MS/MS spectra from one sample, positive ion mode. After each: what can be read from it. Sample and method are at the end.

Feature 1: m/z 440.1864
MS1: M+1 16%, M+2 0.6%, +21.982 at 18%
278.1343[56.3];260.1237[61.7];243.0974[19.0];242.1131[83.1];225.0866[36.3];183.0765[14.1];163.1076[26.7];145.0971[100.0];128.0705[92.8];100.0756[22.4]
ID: Ion C16H30N3O11+, likely [M+H]+ of C16H29N3O11; structure open. Estimated probability 0.99. tR 21.2 min.

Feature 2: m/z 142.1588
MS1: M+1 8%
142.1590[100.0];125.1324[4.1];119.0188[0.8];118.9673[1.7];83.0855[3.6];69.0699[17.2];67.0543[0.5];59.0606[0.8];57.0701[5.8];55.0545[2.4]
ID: Fragment formulas: 125.1324 C9H17+, 83.0855 C6H11+, 69.0699 C5H9+, 57.0701 C4H9+, 55.0545 C4H7+. The ion is C9H20N+. Likely class: Organonitrogen compounds. Estimated probability 1.00. tR 12.3 min.

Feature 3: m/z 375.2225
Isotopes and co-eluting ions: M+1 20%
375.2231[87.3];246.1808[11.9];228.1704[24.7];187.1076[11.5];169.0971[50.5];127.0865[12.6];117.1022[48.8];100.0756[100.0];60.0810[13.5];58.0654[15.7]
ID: The ion is C16H31N4O6+. Likely class: Carboxylic acids and derivatives. Estimated probability 0.93. tR 20.9 min.

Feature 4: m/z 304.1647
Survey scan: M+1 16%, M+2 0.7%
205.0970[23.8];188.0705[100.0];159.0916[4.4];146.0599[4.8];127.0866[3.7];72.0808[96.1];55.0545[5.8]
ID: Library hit: Val-trp; C16H21N3O3; [M+H]+; CC(C)C(N)C(=O)NC(Cc1c[nH]c2ccccc12)C(=O)O. tR 14.1 min.

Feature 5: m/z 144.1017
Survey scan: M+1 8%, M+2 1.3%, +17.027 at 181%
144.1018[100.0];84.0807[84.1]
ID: The ion is C7H14NO2+. Estimated probability 0.96. tR 22.4 min.

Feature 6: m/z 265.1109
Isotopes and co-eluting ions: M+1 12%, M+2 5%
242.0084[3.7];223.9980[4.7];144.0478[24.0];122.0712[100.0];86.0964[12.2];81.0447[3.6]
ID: The ion is C12H17N4OS+. Likely class: Diazines. Estimated probability 1.00. tR 14.6 min.

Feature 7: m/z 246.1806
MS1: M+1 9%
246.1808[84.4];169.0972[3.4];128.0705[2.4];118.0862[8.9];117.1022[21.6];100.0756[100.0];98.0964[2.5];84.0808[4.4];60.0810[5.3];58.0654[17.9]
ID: Ion C11H24N3O3+, likely [M]+ of C11H24N3O3; structure open. Estimated probability 0.71. tR 22.2 min.
Ranked candidates for C11H24N3O3 [M]+: C[N+](C)(C)CC(=O)NCCCCC(N)C(=O)O 0.22; C[N+](C)(C)CC(=O)NC(CCCCN)C(=O)O (in silico) 0.12; not listed 0.66

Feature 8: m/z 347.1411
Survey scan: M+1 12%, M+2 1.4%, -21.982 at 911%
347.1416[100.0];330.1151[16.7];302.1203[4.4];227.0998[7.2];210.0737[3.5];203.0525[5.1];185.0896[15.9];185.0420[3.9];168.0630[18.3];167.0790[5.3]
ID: Assigned ions: 330.1151 C12H21NNaO8+, 168.0630 C6H11NNaO3+. Ion C12H24N2NaO8+, likely [M+Na]+ of C12H24N2O8; structure open. Estimated probability 0.99. tR 22.9 min.
Ranked candidates for C12H24N2O8 [M+Na]+: 5-(beta-galactosyloxy)-lysine, NCC(CCC(N)C(=O)O)OC1OC(CO)C(O)C(O)C1O 0.21; NCC(O)CCC(NC1OC(CO)C(O)C(O)C1O)C(=O)O 0.03; not listed 0.76

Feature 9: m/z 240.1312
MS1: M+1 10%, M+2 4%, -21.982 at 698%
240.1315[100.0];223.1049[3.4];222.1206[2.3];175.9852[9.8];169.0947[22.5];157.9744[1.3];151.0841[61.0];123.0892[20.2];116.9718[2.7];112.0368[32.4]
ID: Ion C9H19N3NaO3+, likely [M+Na]+ of C9H19N3O3; structure open. Likely class: Carboxylic acids and derivatives. Estimated probability 0.99. tR 21.0 min.
Ranked candidates for C9H19N3O3 [M+Na]+: Ala-Lys, CC(N)C(=O)NC(CCCCN)C(=O)O 0.25; lysyl-alanine, CC(NC(=O)C(N)CCCCN)C(=O)O 0.08; not listed 0.67

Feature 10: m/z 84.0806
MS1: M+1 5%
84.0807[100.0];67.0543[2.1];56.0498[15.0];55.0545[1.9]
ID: Main product ions: 67.0543 C5H7+, 56.0498 C3H6N+, 55.0545 C4H7+. The ion is C5H10N+. Estimated probability 1.00. tR 22.6 min.
Ranked candidates: Prolinol, OCC1CCCN1 as [M+H-H2O]+ 0.14; piperidin-3-ol, OC1CCCNC1 as [M+H-H2O]+ 0.10; Tetrahydropyridine, C1=CNCCC1 as [M+H]+ 0.05; not listed 0.71

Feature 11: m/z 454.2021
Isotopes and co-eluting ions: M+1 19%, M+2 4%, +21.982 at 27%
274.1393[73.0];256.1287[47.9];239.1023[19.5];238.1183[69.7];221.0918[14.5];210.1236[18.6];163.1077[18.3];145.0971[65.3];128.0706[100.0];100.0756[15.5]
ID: Ion C17H32N3O11+, likely [M+H]+ of C17H31N3O11; structure open. Estimated probability 0.99. tR 21.1 min.

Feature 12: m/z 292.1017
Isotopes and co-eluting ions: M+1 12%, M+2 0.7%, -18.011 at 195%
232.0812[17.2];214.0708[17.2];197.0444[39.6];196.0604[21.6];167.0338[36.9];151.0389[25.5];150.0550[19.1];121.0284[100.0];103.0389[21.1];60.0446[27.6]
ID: Fragment formulas: 197.0444 C9H9O5+, 121.0284 C7H5O2+. Putatively N-acetylneuraminate (C11H19NO9, [M+H-H2O]+): CC(O)=NC1C(O)CC(O)(C(=O)O)OC1C(O)C(O)CO. (Organic oxygen compounds > Organooxygen compounds). tR 13.0 min.

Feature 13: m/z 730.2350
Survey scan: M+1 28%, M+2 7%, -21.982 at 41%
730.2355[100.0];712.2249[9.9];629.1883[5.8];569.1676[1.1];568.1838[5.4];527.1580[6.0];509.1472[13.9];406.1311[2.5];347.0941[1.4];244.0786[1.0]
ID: Ion C26H45NNaO21+, likely [M+Na]+ of C26H45NO21; structure open. Estimated probability 0.98. tR 20.6 min.
Ranked candidates for C26H45NO21 [M+Na]+: CC(=O)NC1C(O)OC(CO)C(OC2OC(COC3OC(CO)C(O)C(OC4OC(CO)C(O)C(O)C4O)C3O)C(O)C(O)C2O)C1O 0.15; Man3GlcNAc, CC(=O)NC1C(O)OC(CO)C(OC2OC(COC3OC(CO)C(O)C(O)C3O)C(O)C(OC3OC(CO)C(O)C(O)C3O)C2O)C1O 0.10; CC(=O)NC1C(O)OC(CO)C(OC2OC(CO)C(OC3OC(CO)C(OC4OC(CO)C(O)C(O)C4O)C(O)C3O)C(O)C2O)C1O 0.05; CC(=O)NC1C(O)OC(CO)C(OC2OC(COC3OC(COC4OC(CO)C(O)C(O)C4O)C(O)C(O)C3O)C(O)C(O)C2O)C1O 0.05; not listed 0.65

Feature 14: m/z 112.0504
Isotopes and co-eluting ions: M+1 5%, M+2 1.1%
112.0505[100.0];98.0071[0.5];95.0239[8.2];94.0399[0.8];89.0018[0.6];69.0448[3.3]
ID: The ion is C4H6N3O+. Likely class: Diazines. Estimated probability 1.00. tR 14.3 min.

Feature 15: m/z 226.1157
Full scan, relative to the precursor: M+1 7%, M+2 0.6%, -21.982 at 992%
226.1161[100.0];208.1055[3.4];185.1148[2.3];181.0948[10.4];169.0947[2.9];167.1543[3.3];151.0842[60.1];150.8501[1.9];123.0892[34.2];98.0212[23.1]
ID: Peaks explained: 151.0842 C6H12N2NaO+, 123.0892 C5H12N2Na+, 98.0212 C2H5NNaO2+. Ion C8H17N3NaO3+, likely [M+Na]+ of C8H17N3O3; structure open. Estimated probability 0.99. tR 21.8 min.
Ranked candidates for C8H17N3O3 [M+Na]+: lysylglycine, NCCCCC(N)C(=O)NCC(=O)O 0.36; GK dipeptide, NCCCCC(NC(=O)CN)C(=O)O 0.09; not listed 0.55

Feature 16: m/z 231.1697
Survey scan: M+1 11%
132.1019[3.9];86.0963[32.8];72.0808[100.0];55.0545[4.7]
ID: Fragments: 86.0963 C5H12N+, 72.0808 C4H10N+. Ion C11H23N2O3+, likely [M+H]+ of C11H22N2O3; structure open. Likely class: Carboxylic acids and derivatives. Estimated probability 1.00. tR 14.3 min.
Ranked candidates for C11H22N2O3 [M+H]+: Valylleucine, CC(C)CC(NC(=O)C(N)C(C)C)C(=O)O 0.08; ValylIsoleucine, CCC(C)C(NC(=O)C(N)C(C)C)C(=O)O 0.05; not listed 0.87

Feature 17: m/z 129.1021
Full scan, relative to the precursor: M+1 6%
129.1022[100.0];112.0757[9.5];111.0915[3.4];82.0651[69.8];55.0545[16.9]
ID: Assigned ions: 82.0651 C5H8N+, 55.0545 C4H7+. The ion is C6H13N2O+. Estimated probability 0.99. tR 13.2 min.

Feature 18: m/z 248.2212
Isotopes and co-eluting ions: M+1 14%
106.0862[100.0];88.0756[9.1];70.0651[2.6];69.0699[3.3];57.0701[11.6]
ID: The ion is C13H30NO3+. Estimated probability 0.99. tR 12.1 min.

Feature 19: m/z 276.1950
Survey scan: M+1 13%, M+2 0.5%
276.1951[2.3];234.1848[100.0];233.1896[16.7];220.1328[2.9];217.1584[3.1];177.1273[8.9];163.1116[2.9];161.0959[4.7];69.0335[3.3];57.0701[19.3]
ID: Fragments: 234.1848 C15H24NO+, 233.1896 C16H25O+, 57.0701 C4H9+. The ion is C17H26NO2+. Estimated probability 0.99. tR 42.1 min.

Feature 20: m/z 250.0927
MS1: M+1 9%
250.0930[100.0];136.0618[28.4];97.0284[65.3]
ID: The ion is C10H12N5O3+. May be an in-source fragment. Estimated probability 0.99. tR 22.0 min.

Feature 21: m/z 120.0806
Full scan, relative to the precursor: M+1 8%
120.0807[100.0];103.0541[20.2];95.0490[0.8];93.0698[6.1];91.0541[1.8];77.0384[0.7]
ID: Main product ions: 103.0541 C8H7+, 93.0698 C7H9+, 91.0541 C7H7+. The ion is C8H10N+. May be an in-source fragment. Estimated probability 1.00. tR 14.4 min.

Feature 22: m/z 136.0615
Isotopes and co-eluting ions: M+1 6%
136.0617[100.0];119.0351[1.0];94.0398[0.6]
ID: The ion is C5H6N5+. Estimated probability 1.00. tR 12.5 min.

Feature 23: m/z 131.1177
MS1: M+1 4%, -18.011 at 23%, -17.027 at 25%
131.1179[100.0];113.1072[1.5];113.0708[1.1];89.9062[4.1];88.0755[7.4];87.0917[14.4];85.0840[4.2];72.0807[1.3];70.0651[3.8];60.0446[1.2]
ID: Ion C6H15N2O+, likely [M+H]+ of C6H14N2O; structure open. Estimated probability 0.91. tR 23.8 min.
Ranked candidates for C6H14N2O [M+H]+: 1-Piperazineethanol, OCCN1CCNCC1 0.28; not listed 0.72

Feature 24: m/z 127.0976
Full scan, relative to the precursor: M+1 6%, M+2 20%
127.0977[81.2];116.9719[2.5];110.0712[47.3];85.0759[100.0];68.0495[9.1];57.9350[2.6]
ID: Assigned ions: 110.0712 C5H8N3+, 85.0759 C4H9N2+, 68.0495 C4H6N+. Ion C5H11N4+, likely [M+H]+ of C5H10N4; structure open. Likely class: Organonitrogen compounds. Estimated probability 0.87. tR 22.7 min.
Ranked candidates for C5H10N4 [M+H]+: 2-(3-cyanopropyl)guanidine, N#CCCCN=C(N)N 0.49; 5,6-dihydro-1H-pyridazine-2-carboximidamide, N=C(N)N1C=CCCN1 0.04; not listed 0.47

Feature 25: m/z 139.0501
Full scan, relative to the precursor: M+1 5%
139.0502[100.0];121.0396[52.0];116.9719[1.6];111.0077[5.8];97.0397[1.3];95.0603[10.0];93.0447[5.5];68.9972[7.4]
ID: The ion is C6H7N2O2+. Estimated probability 1.00. tR 12.7 min.

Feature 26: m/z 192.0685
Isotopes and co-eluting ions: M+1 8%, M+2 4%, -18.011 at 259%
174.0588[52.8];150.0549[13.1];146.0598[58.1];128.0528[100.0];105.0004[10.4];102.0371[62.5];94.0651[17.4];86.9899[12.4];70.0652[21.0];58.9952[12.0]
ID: Fragments: 174.0588 C7H12NO2S+, 128.0528 C6H10NS+, 102.0371 C4H8NS+, 94.0651 C6H8N+, 86.9899 C3H3OS+, 70.0652 C4H8N+. Ion C7H14NO3S+, likely [M+H]+ of C7H13NO3S; structure open. Likely class: Carboxylic acids and derivatives. Estimated probability 0.94. tR 14.5 min.

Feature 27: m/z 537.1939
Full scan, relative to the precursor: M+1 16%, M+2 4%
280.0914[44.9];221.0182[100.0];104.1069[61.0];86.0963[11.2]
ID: The ion is C16H40N2NaO12P2+. Likely class: Glycerophospholipids. Estimated probability 0.97. tR 17.9 min.
Ranked candidates for C8H20NO6P [2M+Na]+: Glycero-3-phosphocholine, C[N+](C)(C)CCOP(=O)([O-])OCC(O)CO 0.30; not listed 0.70

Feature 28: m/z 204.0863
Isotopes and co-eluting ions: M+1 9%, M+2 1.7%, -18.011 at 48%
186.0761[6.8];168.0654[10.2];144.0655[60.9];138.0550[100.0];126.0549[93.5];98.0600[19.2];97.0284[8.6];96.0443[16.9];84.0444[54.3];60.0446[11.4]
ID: The ion is C8H14NO5+. Likely class: Organooxygen compounds. Estimated probability 1.00. tR 14.6 min.

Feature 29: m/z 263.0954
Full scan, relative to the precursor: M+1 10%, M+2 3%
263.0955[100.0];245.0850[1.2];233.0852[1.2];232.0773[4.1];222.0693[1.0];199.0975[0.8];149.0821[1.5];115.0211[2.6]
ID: Best structure, with high confidence: Thiochrome, CC1=C(CCO)SC2=Nc3nc(C)ncc3CN21 (C12H14N4OS, [M+H]+). Likely class: Diazines. Estimated probability 0.95. tR 12.3 min.
Ranked candidates for C12H14N4OS [M+H]+: Thiochrome, CC1=C(CCO)SC2=Nc3nc(C)ncc3CN21 0.95; not listed 0.05

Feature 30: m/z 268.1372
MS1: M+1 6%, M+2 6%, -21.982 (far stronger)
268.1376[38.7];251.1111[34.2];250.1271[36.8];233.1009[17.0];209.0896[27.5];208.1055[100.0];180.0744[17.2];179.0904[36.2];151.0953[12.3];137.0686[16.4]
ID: Assigned ions: 251.1111 C9H16N4NaO3+, 250.1271 C9H17N5NaO2+, 209.0896 C8H14N2NaO3+, 208.1055 C8H15N3NaO2+, 180.0744 C6H11N3NaO2+, 179.0904 C6H12N4NaO+. Ion C9H19N5NaO3+, likely [M+Na]+ of C9H19N5O3; structure open. Likely class: Carboxylic acids and derivatives. Estimated probability 0.98. tR 20.7 min.
Ranked candidates for C9H19N5O3 [M+Na]+: alanylarginine, CC(N)C(=O)NC(CCCN=C(N)N)C(=O)O 0.20; not listed 0.80

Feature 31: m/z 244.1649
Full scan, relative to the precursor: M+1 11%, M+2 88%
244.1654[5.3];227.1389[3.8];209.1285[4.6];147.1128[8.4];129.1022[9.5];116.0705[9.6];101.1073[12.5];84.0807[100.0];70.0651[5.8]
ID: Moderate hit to Lysylproline, NCCCCC(N)C(=O)N1CCCC1C(=O)O; C11H21N3O3 as [M+H]+. The formula is firmer than the structure. Class: Carboxylic acids and derivatives. tR 21.4 min.

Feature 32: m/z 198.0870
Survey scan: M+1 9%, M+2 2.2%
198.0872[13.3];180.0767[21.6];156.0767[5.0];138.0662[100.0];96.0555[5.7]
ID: Fragment formulas: 180.0767 C8H10N3O2+, 138.0662 C6H8N3O+, 96.0555 C4H6N3+. Ion C8H12N3O3+, likely [M+H]+ of C8H11N3O3; structure open. Estimated probability 0.98. tR 13.0 min.
Ranked candidates for C8H11N3O3 [M+H]+: 3-(2-acetamido-1H-imidazol-5-yl)propanoic acid, CC(=O)Nc1ncc(CCC(=O)O)[nH]1 0.49; not listed 0.51

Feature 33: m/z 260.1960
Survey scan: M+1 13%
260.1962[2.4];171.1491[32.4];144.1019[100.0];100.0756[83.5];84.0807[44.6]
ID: Ion C12H26N3O3+, likely [M+H]+ of C12H25N3O3; structure open. Likely class: Carboxylic acids and derivatives. Estimated probability 0.99. tR 22.1 min.
Ranked candidates for C12H25N3O3 [M+H]+: CC(=O)NCCCNCCCCNCCC(=O)O (in silico) 0.22; not listed 0.78

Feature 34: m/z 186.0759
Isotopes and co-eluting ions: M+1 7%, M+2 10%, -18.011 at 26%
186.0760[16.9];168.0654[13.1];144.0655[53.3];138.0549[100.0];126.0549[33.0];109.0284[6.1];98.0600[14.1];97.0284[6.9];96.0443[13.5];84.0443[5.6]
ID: The ion is C8H12NO4+. Likely class: Organooxygen compounds. Estimated probability 1.00. tR 14.9 min.

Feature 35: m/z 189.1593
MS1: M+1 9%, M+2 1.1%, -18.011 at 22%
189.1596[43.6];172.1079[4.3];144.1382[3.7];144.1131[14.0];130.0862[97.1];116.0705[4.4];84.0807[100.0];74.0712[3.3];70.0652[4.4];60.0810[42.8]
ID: Peaks explained: 130.0862 C6H12NO2+, 84.0807 C5H10N+. The ion is C9H21N2O2+. Likely class: Carboxylic acids and derivatives. Estimated probability 1.00. tR 22.4 min.

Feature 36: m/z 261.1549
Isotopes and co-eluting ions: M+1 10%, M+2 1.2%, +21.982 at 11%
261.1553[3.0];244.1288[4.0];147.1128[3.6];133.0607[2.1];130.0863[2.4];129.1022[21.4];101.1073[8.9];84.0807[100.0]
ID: Peaks explained: 129.1022 C6H13N2O+, 101.1073 C5H13N2+, 84.0807 C5H10N+. Ion C10H21N4O4+, likely [M+H]+ of C10H20N4O4; structure open. Likely class: Carboxylic acids and derivatives. Estimated probability 0.97. tR 21.1 min.

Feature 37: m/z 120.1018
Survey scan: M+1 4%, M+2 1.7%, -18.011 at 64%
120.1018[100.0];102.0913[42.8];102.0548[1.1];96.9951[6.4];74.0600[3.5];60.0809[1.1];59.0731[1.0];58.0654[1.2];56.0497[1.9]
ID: The ion is C5H14NO2+. Estimated probability 1.00. tR 20.8 min.
Ranked candidates for C5H13NO2 [M+H]+: 1-hydroxy-2-(trimethylazaniumyl)ethanolate, C[N+](C)(C)CC([O-])O 0.41; not listed 0.59

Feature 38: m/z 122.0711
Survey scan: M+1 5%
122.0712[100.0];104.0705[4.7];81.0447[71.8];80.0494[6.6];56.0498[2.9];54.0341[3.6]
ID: Main product ions: 81.0447 C4H5N2+, 80.0494 C5H6N+. The ion is C6H8N3+. Estimated probability 1.00. tR 14.5 min.

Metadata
Species: Mus musculus
Acquired on: Thermo Exactive Plus Orbitrap
Treatment: cystine starvation plus LPS
Method: HILIC, positive mode
Material: bone marrow-derived macrophages
Time: 9 h
Genotype: wild type
This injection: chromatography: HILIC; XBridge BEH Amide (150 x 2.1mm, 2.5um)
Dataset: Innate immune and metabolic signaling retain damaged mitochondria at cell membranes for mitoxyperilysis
